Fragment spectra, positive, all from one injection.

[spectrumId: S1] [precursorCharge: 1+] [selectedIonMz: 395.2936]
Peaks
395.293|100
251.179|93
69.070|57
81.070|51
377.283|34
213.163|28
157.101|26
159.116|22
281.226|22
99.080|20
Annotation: Composition C27H39O2+; not identified further. Confidence 1.00. Observed at 5.4 min.
Peak assignments: 395.293 precursor; 377.283 C27H37O+ (loss of H2O); 281.226 C21H29+ (loss of C6H10O2); 251.179 C19H23+ (loss of C8H16O2); 213.163 C16H21+ (loss of C11H18O2); 159.116 C12H15+; 157.101 C12H13+; 99.080 C6H11O+; 81.070 C6H9+; 69.070 C5H9+

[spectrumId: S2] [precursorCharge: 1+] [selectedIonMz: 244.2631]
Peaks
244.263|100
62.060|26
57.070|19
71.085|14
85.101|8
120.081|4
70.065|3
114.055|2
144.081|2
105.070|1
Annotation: Composition C15H34NO+; not identified further. Confidence 1.00. Observed at 5.4 min.
Peak assignments: 244.263 precursor; 85.101 C6H13+ (loss of C9H21NO); 71.085 C5H11+ (loss of C10H23NO); 70.065 C4H8N+ (loss of C11H26O); 62.060 C2H8NO+ (loss of C13H26); 57.070 C4H9+ (loss of C11H25NO)

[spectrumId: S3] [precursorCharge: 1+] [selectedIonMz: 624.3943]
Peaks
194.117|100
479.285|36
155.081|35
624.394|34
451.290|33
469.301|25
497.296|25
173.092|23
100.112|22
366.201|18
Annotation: Ion C31H54N5O8+, likely [M+H]+ of C31H53N5O8; structure open. Class: Peptidomimetics. Confidence 0.99. Observed at 5.4 min.
Peak assignments: 624.394 precursor; 497.296 C24H41N4O7+ (loss of C7H13NO); 479.285 C24H39N4O6+ (loss of C7H15NO2); 469.301 C23H41N4O6+ (loss of C8H13NO2); 451.290 C23H39N4O5+ (loss of C8H15NO3); 366.201 C18H28N3O5+; 194.117 C11H16NO2+; 173.092 C7H13N2O3+; 155.081 C7H11N2O2+; 100.112 C6H14N+

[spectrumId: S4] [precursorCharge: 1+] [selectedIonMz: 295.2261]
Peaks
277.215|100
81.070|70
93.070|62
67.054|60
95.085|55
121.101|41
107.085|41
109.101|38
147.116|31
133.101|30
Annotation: Composition C18H31O3+; not identified further. Confidence 1.00. Observed at 5.4 min.
Peak assignments: 277.215 C18H29O2+ (loss of H2O); 147.116 C11H15+ (loss of C7H16O3); 133.101 C10H13+ (loss of C8H18O3); 121.101 C9H13+ (loss of C9H18O3); 109.101 C8H13+ (loss of C10H18O3); 107.085 C8H11+ (loss of C10H20O3); 95.085 C7H11+; 93.070 C7H9+; 81.070 C6H9+; 67.054 C5H7+

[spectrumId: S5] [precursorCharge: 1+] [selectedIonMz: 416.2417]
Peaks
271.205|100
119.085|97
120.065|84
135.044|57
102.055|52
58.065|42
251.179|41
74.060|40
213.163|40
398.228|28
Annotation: Composition C24H34NO5+; not identified further. Confidence 0.99. Observed at 5.4 min.
Peak assignments: 271.205 C19H27O+ (loss of C5H7NO4); 251.179 C19H23+ (loss of C5H11NO5); 213.163 C16H21+; 135.044 C8H7O2+; 120.065 C4H10NO3+; 119.085 C9H11+; 102.055 C4H8NO2+; 74.060 C3H8NO+; 58.065 C3H8N+

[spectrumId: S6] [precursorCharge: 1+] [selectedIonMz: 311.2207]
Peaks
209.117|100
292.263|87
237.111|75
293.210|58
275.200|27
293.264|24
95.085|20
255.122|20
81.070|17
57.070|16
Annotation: Composition C18H31O4+; not identified further. Confidence 0.99. Observed at 5.4 min.
Peak assignments: 293.210 C18H29O3+ (loss of H2O); 275.200 C18H27O2+ (loss of 2 H2O); 209.117 C12H17O3+ (loss of C6H14O); 95.085 C7H11+; 81.070 C6H9+; 57.070 C4H9+

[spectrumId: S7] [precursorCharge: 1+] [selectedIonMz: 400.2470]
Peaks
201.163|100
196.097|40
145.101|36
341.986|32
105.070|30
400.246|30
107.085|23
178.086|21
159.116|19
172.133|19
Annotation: Tentative: Altersetin (C24H33NO4, [M+H]+), CC=CC=CC1C=CC2CC(C)CCC2C1(C)C(O)=C1C(=O)C(C(C)O)N=C1O, or a close isomer. Ambiguous: CC=CC=CC1C=CC2CC(C)CCC2C1(C)C(=O)c1c(O)[nH]c(C(C)O)c1O fits too. Class: Pyrrolines. Observed at 5.5 min.
Peak assignments: 400.246 precursor; 201.163 C15H21+ (loss of C9H13NO4); 196.097 C10H14NO3+; 178.086 C10H12NO2+; 159.116 C12H15+; 145.101 C11H13+; 107.085 C8H11+; 105.070 C8H9+

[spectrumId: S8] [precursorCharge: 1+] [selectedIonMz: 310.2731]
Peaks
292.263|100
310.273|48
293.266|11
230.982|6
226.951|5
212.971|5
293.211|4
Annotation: Composition C19H36NO2+; not identified further. Confidence 0.99. Observed at 5.5 min.
Peak assignments: 310.273 precursor; 292.263 C19H34NO+ (loss of H2O)

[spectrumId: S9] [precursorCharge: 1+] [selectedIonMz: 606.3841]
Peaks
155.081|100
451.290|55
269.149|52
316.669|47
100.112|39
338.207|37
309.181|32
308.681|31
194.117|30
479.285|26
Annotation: Ion C31H52N5O7+, likely [M+H]+ of C31H51N5O7; structure open. Class: Peptidomimetics. Confidence 0.97. Observed at 5.5 min.
Peak assignments: 479.285 C24H39N4O6+ (loss of C7H13NO); 451.290 C23H39N4O5+ (loss of C8H13NO2); 338.207 C17H28N3O4+; 269.149 C13H21N2O4+; 194.117 C11H16NO2+; 155.081 C7H11N2O2+; 100.112 C6H14N+

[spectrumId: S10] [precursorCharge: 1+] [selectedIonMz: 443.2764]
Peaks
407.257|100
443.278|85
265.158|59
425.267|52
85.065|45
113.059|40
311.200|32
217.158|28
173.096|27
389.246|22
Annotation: Composition C27H39O5+; not identified further. Confidence 1.00. Observed at 5.5 min.
Peak assignments: 443.278 precursor; 425.267 C27H37O4+ (loss of H2O); 407.257 C27H35O3+ (loss of 2 H2O); 389.246 C27H33O2+ (loss of 3 H2O); 311.200 C21H27O2+ (loss of C6H12O3); 265.158 C19H21O+ (loss of C8H18O4); 217.158 C15H21O+; 173.096 C12H13O+; 113.059 C6H9O2+; 85.065 C5H9O+

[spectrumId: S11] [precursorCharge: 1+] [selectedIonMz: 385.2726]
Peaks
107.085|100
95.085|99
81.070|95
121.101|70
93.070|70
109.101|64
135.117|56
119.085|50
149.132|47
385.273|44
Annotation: Composition C25H37O3+; not identified further. Class: Prenol lipids. Confidence 1.00. Observed at 5.5 min.
Peak assignments: 385.273 precursor; 149.132 C11H17+; 135.117 C10H15+; 121.101 C9H13+; 119.085 C9H11+; 109.101 C8H13+; 107.085 C8H11+; 95.085 C7H11+; 93.070 C7H9+; 81.070 C6H9+

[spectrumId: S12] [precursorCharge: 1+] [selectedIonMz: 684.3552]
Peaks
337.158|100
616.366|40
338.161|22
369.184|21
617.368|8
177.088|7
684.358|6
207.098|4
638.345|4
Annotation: No confident match or formula. Observed at 5.5 min.

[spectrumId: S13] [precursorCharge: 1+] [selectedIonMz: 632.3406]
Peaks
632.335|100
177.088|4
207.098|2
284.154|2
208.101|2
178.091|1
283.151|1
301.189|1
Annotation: Unknown. Observed at 5.6 min.

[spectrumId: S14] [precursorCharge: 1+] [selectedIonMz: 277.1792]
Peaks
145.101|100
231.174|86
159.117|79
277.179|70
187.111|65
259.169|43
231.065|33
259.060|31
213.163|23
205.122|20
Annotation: Composition C17H25O3+; not identified further. Confidence 0.99. Observed at 5.6 min.
Peak assignments: 277.179 precursor; 259.169 C17H23O2+ (loss of H2O); 231.174 C16H23O+ (loss of CH2O2); 213.163 C16H21+ (loss of CH2O2 + H2O); 205.122 C13H17O2+ (loss of C4H8O); 187.111 C13H15O+ (loss of C4H10O2); 159.117 C12H15+ (loss of C5H10O3); 145.101 C11H13+ (loss of C6H12O3)

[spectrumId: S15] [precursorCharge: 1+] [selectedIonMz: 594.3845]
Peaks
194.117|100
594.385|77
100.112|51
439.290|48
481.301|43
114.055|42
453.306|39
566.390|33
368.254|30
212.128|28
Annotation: Composition C30H52N5O7+; not identified further. Class: Peptidomimetics. Confidence 1.00. Observed at 5.6 min.
Peak assignments: 594.385 precursor; 566.390 C29H52N5O6+ (loss of CO); 481.301 C24H41N4O6+ (loss of C6H11NO); 453.306 C23H41N4O5+ (loss of C7H11NO2); 439.290 C22H39N4O5+ (loss of C8H13NO2); 368.254 C19H34N3O4+; 212.128 C11H18NO3+; 194.117 C11H16NO2+; 114.055 C5H8NO2+; 100.112 C6H14N+

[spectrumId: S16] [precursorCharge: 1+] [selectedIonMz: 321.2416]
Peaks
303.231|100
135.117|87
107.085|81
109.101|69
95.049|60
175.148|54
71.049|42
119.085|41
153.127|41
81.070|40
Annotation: Ion C20H33O3+, likely [M+H]+ of C20H32O3; structure open. Confidence 0.77. Observed at 5.6 min.
Peak assignments: 303.231 C20H31O2+ (loss of H2O); 175.148 C13H19+ (loss of C7H14O3); 153.127 C10H17O+ (loss of C10H16O2); 135.117 C10H15+ (loss of C10H18O3); 119.085 C9H11+; 109.101 C8H13+; 107.085 C8H11+; 95.049 C6H7O+; 81.070 C6H9+; 71.049 C4H7O+

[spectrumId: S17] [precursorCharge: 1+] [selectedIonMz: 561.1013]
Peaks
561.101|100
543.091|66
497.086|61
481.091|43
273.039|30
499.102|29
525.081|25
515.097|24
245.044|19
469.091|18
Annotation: Composition C29H21O12+; not identified further. Confidence 0.99. Observed at 5.7 min.
Peak assignments: 561.101 precursor; 543.091 C29H19O11+ (loss of H2O); 525.081 C29H17O10+ (loss of 2 H2O); 515.097 C28H19O10+ (loss of CH2O2); 499.102 C28H19O9+ (loss of CH2O3); 497.086 C28H17O9+ (loss of CH2O2 + H2O); 481.091 C28H17O8+ (loss of CH4O4); 469.091 C27H17O8+ (loss of C2H4O4); 273.039 C14H9O6+; 245.044 C13H9O5+

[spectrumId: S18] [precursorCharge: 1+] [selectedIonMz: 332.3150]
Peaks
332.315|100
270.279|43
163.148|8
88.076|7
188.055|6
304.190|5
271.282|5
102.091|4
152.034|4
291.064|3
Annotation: Composition C19H42NO3+; not identified further. Confidence 0.97. Observed at 5.7 min.
Peak assignments: 332.315 precursor; 270.279 C17H36NO+ (loss of C2H6O2); 163.148 C12H19+ (loss of C7H23NO3)

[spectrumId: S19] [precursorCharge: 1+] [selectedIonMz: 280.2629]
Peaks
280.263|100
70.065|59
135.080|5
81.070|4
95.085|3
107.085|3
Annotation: Composition C18H34NO+; not identified further. Confidence 0.99. Observed at 5.7 min.
Peak assignments: 280.263 precursor; 135.080 C9H11O+ (loss of C9H23N); 107.085 C8H11+ (loss of C10H23NO); 95.085 C7H11+ (loss of C11H23NO); 81.070 C6H9+ (loss of C12H25NO); 70.065 C4H8N+

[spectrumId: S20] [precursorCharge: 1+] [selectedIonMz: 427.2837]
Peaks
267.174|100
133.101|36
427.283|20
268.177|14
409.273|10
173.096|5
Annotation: Composition C27H39O4+; not identified further. Class: Steroids and steroid derivatives. Confidence 1.00. Observed at 5.7 min.
Peak assignments: 427.283 precursor; 409.273 C27H37O3+ (loss of H2O); 267.174 C19H23O+ (loss of C8H16O3); 173.096 C12H13O+; 133.101 C10H13+

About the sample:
Instrument: Q Exactive
Study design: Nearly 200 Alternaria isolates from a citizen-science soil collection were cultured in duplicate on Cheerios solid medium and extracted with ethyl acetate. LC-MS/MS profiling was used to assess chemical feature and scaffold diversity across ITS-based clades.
Run type: blank
Method: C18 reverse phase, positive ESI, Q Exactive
Project: Chemical and Genetic Fungal Diversity
Accession: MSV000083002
